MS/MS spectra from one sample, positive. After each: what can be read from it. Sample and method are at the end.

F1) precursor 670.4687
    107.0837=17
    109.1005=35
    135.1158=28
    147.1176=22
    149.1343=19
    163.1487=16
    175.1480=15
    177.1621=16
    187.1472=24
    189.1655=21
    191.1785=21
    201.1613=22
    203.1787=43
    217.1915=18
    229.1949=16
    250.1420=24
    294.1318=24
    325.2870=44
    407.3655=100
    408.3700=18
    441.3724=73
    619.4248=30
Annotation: Composition C40H64NO7+; not identified further. Likely class: Prenol lipids. Elutes at 15.8 min.
Annotated peaks: 107.0837: C8H11+; 109.1005: C8H13+; 147.1176: C11H15+; 175.1480: C13H19+; 177.1621: C13H21+; 187.1472: C14H19+; 201.1613: C15H21+; 229.1949: C17H25+; 250.1420: C14H20NO3+; 294.1318: C15H20NO5+; 325.2870: C24H37+; 407.3655: C30H47+; 441.3724: C30H49O2+

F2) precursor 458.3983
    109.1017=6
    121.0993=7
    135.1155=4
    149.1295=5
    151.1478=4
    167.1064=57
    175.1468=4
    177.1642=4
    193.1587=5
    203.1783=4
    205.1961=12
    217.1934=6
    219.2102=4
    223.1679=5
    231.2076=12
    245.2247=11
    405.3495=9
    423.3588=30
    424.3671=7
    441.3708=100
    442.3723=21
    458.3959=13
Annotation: Composition C30H52NO2+; not identified further. Elutes at 15.7 min.
Annotated peaks: 109.1017: C8H13+; 167.1064: C10H15O2+; 177.1642: C13H21+; 193.1587: C13H21O+; 205.1961: C15H25+; 217.1934: C16H25+; 219.2102: C16H27+; 223.1679: C14H23O2+; 231.2076: C17H27+; 245.2247: C18H29+; 405.3495: C30H45+ (2 H2O + NH3 lost); 423.3588: C30H47O+ (H2O + NH3 lost); 441.3708: C30H49O2+ (NH3 lost); 458.3959: C30H52NO2+ precursor

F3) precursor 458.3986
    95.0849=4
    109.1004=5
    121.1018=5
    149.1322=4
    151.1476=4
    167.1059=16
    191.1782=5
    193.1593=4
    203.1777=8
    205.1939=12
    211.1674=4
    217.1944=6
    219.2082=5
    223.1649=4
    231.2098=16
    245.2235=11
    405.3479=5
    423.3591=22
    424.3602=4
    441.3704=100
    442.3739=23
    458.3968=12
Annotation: Composition C30H52NO2+; not identified further. Elutes at 15.7 min.
Annotated peaks: 95.0849: C7H11+; 109.1004: C8H13+; 151.1476: C11H19+; 167.1059: C10H15O2+; 205.1939: C15H25+; 217.1944: C16H25+; 219.2082: C16H27+; 231.2098: C17H27+; 245.2235: C18H29+; 405.3479: C30H45+ (2 H2O + NH3 lost); 423.3591: C30H47O+ (H2O + NH3 lost); 441.3704: C30H49O2+ (NH3 lost); 458.3968: C30H52NO2+ precursor

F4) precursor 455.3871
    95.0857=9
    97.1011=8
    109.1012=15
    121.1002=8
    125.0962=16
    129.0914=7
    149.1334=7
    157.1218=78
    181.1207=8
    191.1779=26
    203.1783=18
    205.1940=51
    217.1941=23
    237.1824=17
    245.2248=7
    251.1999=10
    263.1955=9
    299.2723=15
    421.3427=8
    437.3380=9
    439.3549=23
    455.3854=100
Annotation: Composition C31H51O2+; not identified further. Elutes at 15.8 min.
Annotated peaks: 95.0857: C7H11+; 97.1011: C7H13+; 109.1012: C8H13+; 125.0962: C8H13O+; 129.0914: C7H13O2+; 157.1218: C9H17O2+; 181.1207: C11H17O2+; 205.1940: C15H25+; 217.1941: C16H25+; 237.1824: C15H25O2+; 245.2248: C18H29+; 251.1999: C16H27O2+; 299.2723: C22H35+; 421.3427: C30H45O+ (CH6O lost); 439.3549: C30H47O2+ (CH4 lost); 455.3854: C31H51O2+ precursor

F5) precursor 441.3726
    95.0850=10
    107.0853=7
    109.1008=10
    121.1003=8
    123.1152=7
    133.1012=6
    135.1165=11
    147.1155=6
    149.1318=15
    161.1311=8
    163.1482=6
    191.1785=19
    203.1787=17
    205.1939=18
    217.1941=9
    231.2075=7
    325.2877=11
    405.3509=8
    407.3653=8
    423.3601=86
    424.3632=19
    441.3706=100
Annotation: Composition C30H49O2+; not identified further. Elutes at 15.8 min.
Annotated peaks: 95.0850: C7H11+; 107.0853: C8H11+; 109.1008: C8H13+; 133.1012: C10H13+; 147.1155: C11H15+; 205.1939: C15H25+; 217.1941: C16H25+; 231.2075: C17H27+; 325.2877: C24H37+; 405.3509: C30H45+ (2 H2O lost); 423.3601: C30H47O+ (H2O lost); 441.3706: C30H49O2+ precursor

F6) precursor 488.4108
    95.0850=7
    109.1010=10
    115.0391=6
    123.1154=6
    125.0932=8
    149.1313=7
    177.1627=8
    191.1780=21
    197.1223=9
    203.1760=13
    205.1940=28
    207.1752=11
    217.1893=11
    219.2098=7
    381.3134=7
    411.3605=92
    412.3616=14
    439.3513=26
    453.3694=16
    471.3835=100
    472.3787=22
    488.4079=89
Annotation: Composition C31H54NO3+; not identified further. Elutes at 15.7 min.
Annotated peaks: 95.0850: C7H11+; 109.1010: C8H13+; 115.0391: C5H7O3+; 177.1627: C13H21+; 205.1940: C15H25+; 207.1752: C14H23O+; 219.2098: C16H27+; 411.3605: C29H47O+ (C2H7NO2 lost); 439.3513: C30H47O2+ (CH7NO lost); 453.3694: C31H49O2+ (H2O + NH3 lost); 471.3835: C31H51O3+ (NH3 lost); 472.3787: C30H50NO3+ (CH4 lost); 488.4079: C31H54NO3+ precursor

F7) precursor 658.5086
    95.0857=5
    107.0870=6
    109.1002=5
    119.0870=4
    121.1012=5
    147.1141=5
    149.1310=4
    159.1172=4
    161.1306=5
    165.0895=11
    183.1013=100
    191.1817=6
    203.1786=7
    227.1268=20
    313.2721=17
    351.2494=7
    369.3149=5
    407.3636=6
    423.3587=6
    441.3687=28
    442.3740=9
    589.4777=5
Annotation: No annotation. Elutes at 15.8 min.

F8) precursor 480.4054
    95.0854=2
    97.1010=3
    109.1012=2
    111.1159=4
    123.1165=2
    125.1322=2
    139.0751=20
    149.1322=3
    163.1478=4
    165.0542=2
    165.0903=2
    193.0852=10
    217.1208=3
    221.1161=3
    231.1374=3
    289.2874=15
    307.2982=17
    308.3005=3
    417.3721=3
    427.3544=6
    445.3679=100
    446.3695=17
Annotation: Likely formula C29H50O4 ([M+NH4]+, ion C29H54NO4+). Elutes at 15.6 min.
Annotated peaks: 139.0751: C8H11O2+; 193.0852: C11H13O3+; 289.2874: C21H37+; 307.2982: C21H39O+; 427.3544: C29H47O2+ (2 H2O + NH3 lost); 445.3679: C29H49O3+ (H2O + NH3 lost)

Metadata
Source given for the study: eudicotyledons
Instrument: Maxis II q-TOF
Preparation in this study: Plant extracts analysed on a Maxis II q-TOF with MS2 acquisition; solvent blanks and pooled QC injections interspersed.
Title: Various plant parts
MassIVE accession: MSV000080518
